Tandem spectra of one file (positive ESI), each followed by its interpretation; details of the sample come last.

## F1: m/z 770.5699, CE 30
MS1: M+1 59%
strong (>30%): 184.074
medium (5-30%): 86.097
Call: Composition C43H81NO8P+; not identified further. Class: Glycerophospholipids. Estimated probability 1.00. RT 1933 s.
Annotated peaks: 86.097 = C5H12N+ | 184.074 = C5H15NO4P+

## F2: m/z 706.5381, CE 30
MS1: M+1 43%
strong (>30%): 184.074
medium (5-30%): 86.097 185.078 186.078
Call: [M+H]+ of PC 30:0, C38H76NO8P (rule-based lipid annotation). RT 1935 s.
Annotated peaks: 86.097 = C5H12N+ | 184.074 = C5H15NO4P+

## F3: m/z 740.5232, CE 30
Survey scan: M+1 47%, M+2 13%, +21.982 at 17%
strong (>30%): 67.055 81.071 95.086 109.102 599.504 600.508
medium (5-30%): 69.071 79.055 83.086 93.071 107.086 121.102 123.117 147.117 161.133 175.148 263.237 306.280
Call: PE 36:4, C41H74NO8P, [M+H]+; phosphatidylethanolamine by its class-specific fragments. RT 1940 s.
Annotated peaks: 67.055 = C5H7+ | 69.071 = C5H9+ | 79.055 = C6H7+ | 81.071 = C6H9+ | 83.086 = C6H11+ | 93.071 = C7H9+ | 95.086 = C7H11+ | 107.086 = C8H11+ | 109.102 = C8H13+ | 121.102 = C9H13+ | 123.117 = C9H15+ | 147.117 = C11H15+ | 161.133 = C12H17+ | 175.148 = C13H19+ | 263.237 = C18H31O+ | 306.280 = C20H36NO+ | 599.504 = C39H67O4+

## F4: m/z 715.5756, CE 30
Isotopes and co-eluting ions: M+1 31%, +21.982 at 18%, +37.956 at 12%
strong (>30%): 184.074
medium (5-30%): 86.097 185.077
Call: Fragments are those of a sphingomyelin. Mass fits SM 35:2;O2, C40H79N2O6P, as [M+H]+. RT 1943 s.
Annotated peaks: 86.097 = C5H12N+ | 184.074 = C5H15NO4P+

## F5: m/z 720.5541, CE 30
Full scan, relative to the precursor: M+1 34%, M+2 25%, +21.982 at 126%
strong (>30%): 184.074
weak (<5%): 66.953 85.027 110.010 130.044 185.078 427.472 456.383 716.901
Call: Fragments are those of a phosphatidylcholine. Mass fits PC 31:0, C39H78NO8P, as [M+H]+. RT 1944 s.
Annotated peaks: 184.074 = C5H15NO4P+

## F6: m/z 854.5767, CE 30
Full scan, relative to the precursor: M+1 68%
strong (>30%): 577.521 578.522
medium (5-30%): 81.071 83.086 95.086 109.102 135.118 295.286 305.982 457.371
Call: Composition C43H85NO13P+; not identified further. Class: Glycerophospholipids. Estimated probability 0.96. RT 1948 s.
Annotated peaks: 81.071 = C6H9+ | 83.086 = C6H11+ | 95.086 = C7H11+ | 109.102 = C8H13+ | 135.118 = C10H15+ | 577.521 = C37H69O4+

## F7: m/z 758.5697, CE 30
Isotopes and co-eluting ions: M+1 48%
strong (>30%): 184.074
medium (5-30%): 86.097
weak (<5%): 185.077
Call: Level 3: PC 34:2 | C42H80NO8P | [M+H]+. Sum composition; the individual chains are not resolved. RT 1957 s.
Annotated peaks: 86.097 = C5H12N+ | 184.074 = C5H15NO4P+

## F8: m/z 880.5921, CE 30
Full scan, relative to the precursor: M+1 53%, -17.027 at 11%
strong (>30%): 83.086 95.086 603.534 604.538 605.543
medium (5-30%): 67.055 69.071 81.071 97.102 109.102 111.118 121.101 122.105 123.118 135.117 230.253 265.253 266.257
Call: PI 36:2, C45H83O13P, [M+NH4]+; phosphatidylinositol by its class-specific fragments. RT 1966 s.
Annotated peaks: 67.055 = C5H7+ | 69.071 = C5H9+ | 81.071 = C6H9+ | 83.086 = C6H11+ | 95.086 = C7H11+ | 97.102 = C7H13+ | 109.102 = C8H13+ | 111.118 = C8H15+ | 121.101 = C9H13+ | 123.118 = C9H15+ | 135.117 = C10H15+ | 265.253 = C18H33O+

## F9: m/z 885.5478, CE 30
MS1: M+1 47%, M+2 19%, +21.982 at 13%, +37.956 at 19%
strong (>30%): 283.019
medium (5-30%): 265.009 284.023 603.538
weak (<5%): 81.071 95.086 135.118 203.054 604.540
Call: Likely formula C45H83O13P ([M+Na]+, ion C45H83NaO13P+). Class: Glycerophospholipids. Estimated probability 0.93. RT 1971 s.
Annotated peaks: 95.086 = C7H11+ | 265.009 = C6H11NaO8P+ | 283.019 = C6H13NaO9P+ | 603.538 = C39H71O4+

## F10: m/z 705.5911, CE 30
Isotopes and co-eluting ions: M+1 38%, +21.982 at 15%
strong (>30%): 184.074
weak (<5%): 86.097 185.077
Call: [M+H]+ of SM 34:0;O2, C39H81N2O6P. Estimated probability 0.97. RT 1976 s.
Annotated peaks: 86.097 = C5H12N+ | 184.074 = C5H15NO4P+

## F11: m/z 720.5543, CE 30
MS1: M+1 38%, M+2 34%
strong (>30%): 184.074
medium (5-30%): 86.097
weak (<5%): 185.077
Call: phosphatidylcholine; PC 31:0; C39H78NO8P; [M+H]+. Only the total of carbons and double bonds is known. RT 1979 s.
Annotated peaks: 86.097 = C5H12N+ | 184.074 = C5H15NO4P+

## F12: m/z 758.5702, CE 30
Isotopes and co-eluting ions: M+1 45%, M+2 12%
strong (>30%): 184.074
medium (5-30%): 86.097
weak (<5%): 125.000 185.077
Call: [M+H]+ of PC 34:2, C42H80NO8P (rule-based lipid annotation). RT 1981 s.
Annotated peaks: 86.097 = C5H12N+ | 184.074 = C5H15NO4P+

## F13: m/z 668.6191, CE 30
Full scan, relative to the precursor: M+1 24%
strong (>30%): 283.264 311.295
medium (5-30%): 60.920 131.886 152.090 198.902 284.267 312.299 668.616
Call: Best ion formula, uncertain: C41H82NO5+. RT 1984 s.
Annotated peaks: 283.264 = C18H35O2+ | 311.295 = C20H39O2+ | 668.616 = C41H82NO5+ (precursor)

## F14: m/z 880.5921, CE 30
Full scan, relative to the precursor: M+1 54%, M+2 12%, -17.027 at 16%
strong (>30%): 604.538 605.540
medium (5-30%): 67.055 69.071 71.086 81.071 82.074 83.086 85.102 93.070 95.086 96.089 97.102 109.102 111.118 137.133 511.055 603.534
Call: Composition C45H87NO13P+; not identified further. Class: Glycerophospholipids. Estimated probability 0.98. RT 1988 s.
Annotated peaks: 67.055 = C5H7+ | 69.071 = C5H9+ | 71.086 = C5H11+ | 81.071 = C6H9+ | 83.086 = C6H11+ | 85.102 = C6H13+ | 93.070 = C7H9+ | 95.086 = C7H11+ | 97.102 = C7H13+ | 109.102 = C8H13+ | 111.118 = C8H15+ | 137.133 = C10H17+

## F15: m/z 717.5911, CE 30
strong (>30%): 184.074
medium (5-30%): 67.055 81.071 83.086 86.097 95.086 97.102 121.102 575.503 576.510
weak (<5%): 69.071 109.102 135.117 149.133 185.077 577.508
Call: Likely formula C40H81N2O6P ([M+H]+, ion C40H82N2O6P+). Class: Sphingolipids. Estimated probability 0.94. RT 2001 s.
Annotated peaks: 67.055 = C5H7+ | 69.071 = C5H9+ | 81.071 = C6H9+ | 83.086 = C6H11+ | 86.097 = C5H12N+ | 95.086 = C7H11+ | 97.102 = C7H13+ | 109.102 = C8H13+ | 121.102 = C9H13+ | 135.117 = C10H15+ | 184.074 = C5H15NO4P+

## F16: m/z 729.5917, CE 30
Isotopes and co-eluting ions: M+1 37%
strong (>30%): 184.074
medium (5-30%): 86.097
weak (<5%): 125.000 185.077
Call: Level 3: SM 36:2;O2 | C41H81N2O6P | [M+H]+. RT 2005 s.
Annotated peaks: 86.097 = C5H12N+ | 125.000 = C2H6O4P+ | 184.074 = C5H15NO4P+

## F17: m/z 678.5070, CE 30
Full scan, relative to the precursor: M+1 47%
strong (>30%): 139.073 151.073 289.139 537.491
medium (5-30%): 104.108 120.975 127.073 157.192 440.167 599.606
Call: Fragments are those of a phosphatidylethanolamine. Mass fits PE 31:0, C36H72NO8P, as [M+H]+. Only the total of carbons and double bonds is known. RT 2007 s.

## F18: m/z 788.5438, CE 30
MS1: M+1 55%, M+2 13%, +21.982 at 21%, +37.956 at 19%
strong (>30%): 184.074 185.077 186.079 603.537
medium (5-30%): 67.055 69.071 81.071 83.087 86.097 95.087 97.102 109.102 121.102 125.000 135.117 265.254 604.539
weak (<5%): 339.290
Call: phosphatidylserine; PS 36:2; C42H78NO10P; [M+H]+. RT 2011 s.
Annotated peaks: 67.055 = C5H7+ | 69.071 = C5H9+ | 81.071 = C6H9+ | 83.087 = C6H11+ | 95.087 = C7H11+ | 97.102 = C7H13+ | 109.102 = C8H13+ | 121.102 = C9H13+ | 135.117 = C10H15+ | 265.254 = C18H33O+ | 339.290 = C21H39O3+ | 603.537 = C39H71O4+

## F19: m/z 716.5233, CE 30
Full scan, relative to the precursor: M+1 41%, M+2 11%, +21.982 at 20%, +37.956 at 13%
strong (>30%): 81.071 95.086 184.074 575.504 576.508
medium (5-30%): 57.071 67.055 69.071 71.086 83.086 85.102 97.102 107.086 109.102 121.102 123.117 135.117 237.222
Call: Composition C39H75NO8P+; not identified further. Class: Glycerophospholipids. Estimated probability 0.99. RT 2013 s.
Annotated peaks: 57.071 = C4H9+ | 67.055 = C5H7+ | 69.071 = C5H9+ | 71.086 = C5H11+ | 81.071 = C6H9+ | 83.086 = C6H11+ | 85.102 = C6H13+ | 95.086 = C7H11+ | 97.102 = C7H13+ | 107.086 = C8H11+ | 109.102 = C8H13+ | 121.102 = C9H13+ | 123.117 = C9H15+ | 135.117 = C10H15+ | 184.074 = C5H15NO4P+ | 237.222 = C16H29O+ | 575.504 = C37H67O4+

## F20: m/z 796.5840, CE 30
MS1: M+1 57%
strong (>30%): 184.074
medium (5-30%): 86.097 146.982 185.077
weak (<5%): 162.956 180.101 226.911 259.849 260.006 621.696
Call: Best ion formula, uncertain: C45H83NO8P+. RT 2014 s.
Annotated peaks: 86.097 = C5H12N+ | 184.074 = C5H15NO4P+

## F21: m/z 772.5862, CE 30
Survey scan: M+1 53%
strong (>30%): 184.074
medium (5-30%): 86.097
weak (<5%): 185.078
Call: Composition C43H83NO8P+; not identified further. Class: Glycerophospholipids. Estimated probability 1.00. RT 2016 s.
Annotated peaks: 86.097 = C5H12N+ | 184.074 = C5H15NO4P+

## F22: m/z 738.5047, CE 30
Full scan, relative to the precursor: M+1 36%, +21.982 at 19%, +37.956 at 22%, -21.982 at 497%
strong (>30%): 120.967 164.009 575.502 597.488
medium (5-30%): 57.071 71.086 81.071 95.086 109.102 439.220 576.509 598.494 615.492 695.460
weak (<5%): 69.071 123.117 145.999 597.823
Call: Likely formula C39H74NO8P ([M+Na]+, ion C39H74NNaO8P+). Class: Glycerophospholipids. Estimated probability 0.94. RT 2020 s.
Annotated peaks: 57.071 = C4H9+ | 69.071 = C5H9+ | 71.086 = C5H11+ | 81.071 = C6H9+ | 95.086 = C7H11+ | 109.102 = C8H13+ | 123.117 = C9H15+ | 164.009 = C2H8NNaO4P+ | 575.502 = C35H68NaO4+

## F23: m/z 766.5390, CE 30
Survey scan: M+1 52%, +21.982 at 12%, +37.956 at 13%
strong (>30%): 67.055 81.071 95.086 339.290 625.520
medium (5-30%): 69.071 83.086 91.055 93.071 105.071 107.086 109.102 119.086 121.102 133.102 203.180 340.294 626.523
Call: Level 3: PE 38:5 | C43H76NO8P | [M+H]+. RT 2026 s.
Annotated peaks: 67.055 = C5H7+ | 69.071 = C5H9+ | 81.071 = C6H9+ | 83.086 = C6H11+ | 91.055 = C7H7+ | 93.071 = C7H9+ | 95.086 = C7H11+ | 105.071 = C8H9+ | 107.086 = C8H11+ | 109.102 = C8H13+ | 119.086 = C9H11+ | 121.102 = C9H13+ | 133.102 = C10H13+ | 203.180 = C15H23+ | 339.290 = C21H39O3+ | 625.520 = C41H69O4+

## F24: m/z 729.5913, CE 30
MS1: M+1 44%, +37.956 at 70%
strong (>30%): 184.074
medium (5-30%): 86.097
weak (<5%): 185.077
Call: sphingomyelin; SM 36:2;O2; C41H81N2O6P; [M+H]+. RT 2027 s.
Annotated peaks: 86.097 = C5H12N+ | 184.074 = C5H15NO4P+

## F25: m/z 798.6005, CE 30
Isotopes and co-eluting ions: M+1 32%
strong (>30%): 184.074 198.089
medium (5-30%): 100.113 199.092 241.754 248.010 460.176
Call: Best ion formula, uncertain: C45H85NO8P+. RT 2028 s.
Annotated peaks: 100.113 = C6H14N+ | 184.074 = C5H15NO4P+ | 198.089 = C6H17NO4P+

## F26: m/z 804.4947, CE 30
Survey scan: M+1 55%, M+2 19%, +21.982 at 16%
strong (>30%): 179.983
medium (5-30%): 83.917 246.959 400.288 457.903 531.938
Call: [M+K]+ of PE 38:5, C43H76NO8P. Another ion of the same compound would help confirm this. Estimated probability 0.92. RT 2029 s.
Annotated peaks: 179.983 = C2H8KNO4P+

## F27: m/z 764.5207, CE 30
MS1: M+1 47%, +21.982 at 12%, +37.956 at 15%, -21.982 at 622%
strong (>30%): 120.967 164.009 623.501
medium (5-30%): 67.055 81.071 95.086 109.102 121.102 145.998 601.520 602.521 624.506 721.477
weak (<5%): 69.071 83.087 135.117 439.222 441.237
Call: Likely formula C41H76NO8P ([M+Na]+, ion C41H76NNaO8P+). Class: Glycerophospholipids. Estimated probability 0.94. RT 2038 s.
Annotated peaks: 67.055 = C5H7+ | 69.071 = C5H9+ | 81.071 = C6H9+ | 83.087 = C6H11+ | 95.086 = C7H11+ | 109.102 = C8H13+ | 121.102 = C9H13+ | 135.117 = C10H15+ | 145.998 = C2H6NNaO3P+ | 164.009 = C2H8NNaO4P+ | 439.222 = C21H37NaO6P+ | 623.501 = C39H68NaO4+

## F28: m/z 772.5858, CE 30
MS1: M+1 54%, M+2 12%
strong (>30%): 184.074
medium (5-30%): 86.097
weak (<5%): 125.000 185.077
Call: Composition C43H83NO8P+; not identified further. Class: Glycerophospholipids. Estimated probability 1.00. RT 2040 s.
Annotated peaks: 86.097 = C5H12N+ | 184.074 = C5H15NO4P+

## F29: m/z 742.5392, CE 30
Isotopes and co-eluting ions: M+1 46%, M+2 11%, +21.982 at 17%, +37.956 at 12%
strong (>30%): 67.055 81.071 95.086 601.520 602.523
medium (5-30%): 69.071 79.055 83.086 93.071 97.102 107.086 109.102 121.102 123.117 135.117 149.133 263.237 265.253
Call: phosphatidylethanolamine; PE 36:3; C41H76NO8P; [M+H]+. RT 2042 s.
Annotated peaks: 67.055 = C5H7+ | 69.071 = C5H9+ | 79.055 = C6H7+ | 81.071 = C6H9+ | 83.086 = C6H11+ | 93.071 = C7H9+ | 95.086 = C7H11+ | 97.102 = C7H13+ | 107.086 = C8H11+ | 109.102 = C8H13+ | 121.102 = C9H13+ | 123.117 = C9H15+ | 135.117 = C10H15+ | 149.133 = C11H17+ | 263.237 = C18H31O+ | 265.253 = C18H33O+ | 601.520 = C39H69O4+

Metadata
Study organism: Reticulitermes speratus
Instrument: Q Exactive
This injection: tissue: Soldier midgut content; organism: Reticulitermes speratus; isolate: SMC_MT552
Repository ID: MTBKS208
